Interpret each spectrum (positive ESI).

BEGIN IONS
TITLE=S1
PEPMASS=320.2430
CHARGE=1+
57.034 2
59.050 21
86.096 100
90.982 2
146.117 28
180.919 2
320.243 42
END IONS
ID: Best ion formula, uncertain: C16H34NO5+. This ion alone may not settle the call. RT 152 s.
Peak formulas, by exact mass: 59.050 C3H7O+ | 86.096 C5H12N+ | 146.117 C7H16NO2+ (C9H18O3 lost) | 320.243 C16H34NO5+ precursor

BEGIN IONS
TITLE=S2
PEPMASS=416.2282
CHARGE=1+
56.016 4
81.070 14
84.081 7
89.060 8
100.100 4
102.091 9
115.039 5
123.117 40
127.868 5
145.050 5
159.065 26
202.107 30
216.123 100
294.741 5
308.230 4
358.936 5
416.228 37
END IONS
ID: Likely formula C20H33NO8 ([M+H]+, ion C20H34NO8+). RT 163 s.
Peak formulas, by exact mass: 81.070 C6H9+ | 84.081 C5H10N+ | 89.060 C4H9O2+ | 102.091 C5H12NO+ | 115.039 C5H7O3+ | 123.117 C9H15+ | 145.050 C6H9O4+ | 159.065 C7H11O4+ | 202.107 C9H16NO4+ | 216.123 C10H18NO4+ | 416.228 C20H34NO8+ precursor

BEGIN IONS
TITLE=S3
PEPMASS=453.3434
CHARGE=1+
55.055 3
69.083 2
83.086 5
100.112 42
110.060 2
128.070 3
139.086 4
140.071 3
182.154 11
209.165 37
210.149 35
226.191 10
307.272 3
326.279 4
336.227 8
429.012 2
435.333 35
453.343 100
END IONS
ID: The ion is C24H45N4O4+. RT 185 s.
Peak formulas, by exact mass: 55.055 C4H7+ | 83.086 C6H11+ | 100.112 C6H14N+ | 110.060 C6H8NO+ | 128.070 C6H10NO2+ | 139.086 C7H11N2O+ | 140.071 C7H10NO2+ | 182.154 C11H20NO+ | 209.165 C12H21N2O+ | 210.149 C12H20NO2+ | 226.191 C12H24N3O+ | 336.227 C18H30N3O3+ (C6H15NO lost) | 435.333 C24H43N4O3+ (H2O lost) | 453.343 C24H45N4O4+ precursor

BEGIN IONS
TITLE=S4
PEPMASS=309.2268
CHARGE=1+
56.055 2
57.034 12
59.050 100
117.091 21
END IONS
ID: Likely formula C15H32O6 ([M+H]+, ion C15H33O6+). RT 208 s.
Peak formulas, by exact mass: 57.034 C3H5O+ | 59.050 C3H7O+ | 117.091 C6H13O2+ (C9H20O4 lost)
Structure candidates for C15H32O6 [M+H]+, most likely first: 0.28 PPG (5), CC(O)COC(C)COC(C)COC(C)COC(C)CO | 0.08 CC(O)COCC(C)OC(C)COCC(C)OC(C)CO | 0.04 CC(O)COC(C)COCC(C)OCC(C)OCC(C)O | 0.03 OCCCOCCCOCCCOCCCOCCCO | 0.57 not listed

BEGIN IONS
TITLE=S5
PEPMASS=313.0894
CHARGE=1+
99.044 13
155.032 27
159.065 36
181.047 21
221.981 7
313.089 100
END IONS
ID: Likely formula C12H18O8 ([M+Na]+, ion C12H18NaO8+). RT 217 s.
Peak formulas, by exact mass: 99.044 C5H7O2+ | 155.032 C5H8NaO4+ (C7H10O4 lost) | 159.065 C7H11O4+ (C5H7NaO4 lost) | 181.047 C7H10NaO4+ (C5H8O4 lost) | 313.089 C12H18NaO8+ precursor
Structure candidates for C12H18O8 [M+Na]+, most likely first: 0.17 COC(=O)CCC(=O)OCCOC(=O)CCC(=O)OC | 0.11 2-(2-acetyloxypropanoyloxy)ethyl 2-acetyloxypropanoate, CC(=O)OC(C)C(=O)OCCOC(=O)C(C)OC(C)=O | 0.10 2,3-diacetyloxypropyl 2-acetyloxypropanoate, CC(=O)OCC(COC(=O)C(C)OC(C)=O)OC(C)=O | 0.09 2-(3-acetyloxypropanoyloxy)ethyl 3-acetyloxypropanoate, CC(=O)OCCC(=O)OCCOC(=O)CCOC(C)=O | 0.53 not listed

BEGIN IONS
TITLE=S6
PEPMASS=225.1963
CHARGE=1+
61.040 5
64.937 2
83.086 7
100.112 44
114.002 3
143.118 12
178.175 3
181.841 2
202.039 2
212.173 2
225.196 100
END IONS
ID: Dicyclohexylurea, O=C(NC1CCCCC1)NC1CCCCC1; C13H24N2O, [M+H]+. No standard was run. Likely class: Organic carbonic acids and derivatives. RT 291 s.
Peak formulas, by exact mass: 83.086 C6H11+ (C7H14N2O lost) | 100.112 C6H14N+ (C7H11NO lost) | 143.118 C7H15N2O+ (C6H10 lost) | 225.196 C13H25N2O+ precursor
Structure candidates for C13H24N2O [M+H]+, most likely first: 0.96 Dicyclohexylurea, O=C(NC1CCCCC1)NC1CCCCC1 | 0.04 not listed

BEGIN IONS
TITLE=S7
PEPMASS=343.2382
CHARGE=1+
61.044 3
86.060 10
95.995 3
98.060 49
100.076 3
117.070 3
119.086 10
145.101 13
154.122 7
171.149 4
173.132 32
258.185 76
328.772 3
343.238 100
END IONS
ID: Formula C21H30N2O2 ([M+H]+), rings plus double bonds: 8. No structure assigned. RT 292 s.
Peak formulas, by exact mass: 86.060 C4H8NO+ | 98.060 C5H8NO+ | 100.076 C5H10NO+ | 119.086 C9H11+ | 145.101 C11H13+ (C10H18N2O2 lost) | 154.122 C9H16NO+ (C12H15NO lost) | 171.149 C9H19N2O+ (C12H12O lost) | 173.132 C13H17+ (C8H14N2O2 lost) | 258.185 C17H24NO+ (C4H7NO lost) | 343.238 C21H31N2O2+ precursor

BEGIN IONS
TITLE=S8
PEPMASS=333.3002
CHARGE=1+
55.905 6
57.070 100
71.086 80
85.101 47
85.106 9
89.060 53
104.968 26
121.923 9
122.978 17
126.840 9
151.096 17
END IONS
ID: Likely formula C19H40O4 ([M+H]+, ion C19H41O4+). Likely class: Organooxygen compounds. RT 424 s.
Peak formulas, by exact mass: 57.070 C4H9+ | 71.086 C5H11+ | 85.101 C6H13+ | 151.096 C6H15O4+ (C13H26 lost)
Structure candidates for C19H40O4 [M+H]+, most likely first: 0.55 2-[2-(2-tridecoxyethoxy)ethoxy]ethanol, CCCCCCCCCCCCCOCCOCCOCCO | 0.09 2-[2-[2-(11-methyldodecoxy)ethoxy]ethoxy]ethanol, CC(C)CCCCCCCCCCOCCOCCOCCO | 0.36 not listed

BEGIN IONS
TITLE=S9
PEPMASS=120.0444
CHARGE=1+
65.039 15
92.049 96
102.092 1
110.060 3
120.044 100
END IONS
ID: Likely formula C7H5NO ([M+H]+, ion C7H6NO+). RT 467 s.
Peak formulas, by exact mass: 65.039 C5H5+ (C2HNO lost) | 92.049 C6H6N+ (CO lost) | 120.044 C7H6NO+ precursor
Structure candidates for C7H5NO [M+H]+, most likely first: 0.47 2-Hydroxybenzonitrile, N#Cc1ccccc1O | 0.17 4-Hydroxybenzonitrile, N#Cc1ccc(O)cc1 | 0.04 Anthranil, c1ccc2nocc2c1 | 0.32 not listed

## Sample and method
MS platform: Q Exactive
Sample: run type: blank; method: C18 reversed-phase, positive mode, Q Exactive DDA
Title: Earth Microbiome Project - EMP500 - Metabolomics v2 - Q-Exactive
